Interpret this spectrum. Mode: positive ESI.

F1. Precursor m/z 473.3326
+++ (> 30 %) at m/z 455.323 [C23H43N4O5+ (H2O lost)].
++ (5–30 %) at m/z 337.212 354.239 [C18H32N3O4+ (C5H13NO2 lost)] 438.296 [C23H40N3O5+ (H2O + NH3 lost)] 456.306 [C23H42N3O6+ (NH3 lost)] 473.333 [C23H45N4O6+ precursor].
+ (≤ 5 %) at m/z 244.202 [C12H26N3O2+] 328.259 336.228 346.270 437.313 [C23H41N4O4+ (2 H2O lost)].
What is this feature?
Formula only (level 4): C23H44N4O6, [M+H]+. Retention time: 35.5 min.

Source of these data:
Source given for the study: environmental samples
Mass spectrometer: LTQ Orbitrap Velos Pro
Microcosm type: abiotic
Health: hydraulic fracturing impacted
Material: stream water
Treatment: DBNPA biocide
Setting: Laurel stream
Time: day 0
Title: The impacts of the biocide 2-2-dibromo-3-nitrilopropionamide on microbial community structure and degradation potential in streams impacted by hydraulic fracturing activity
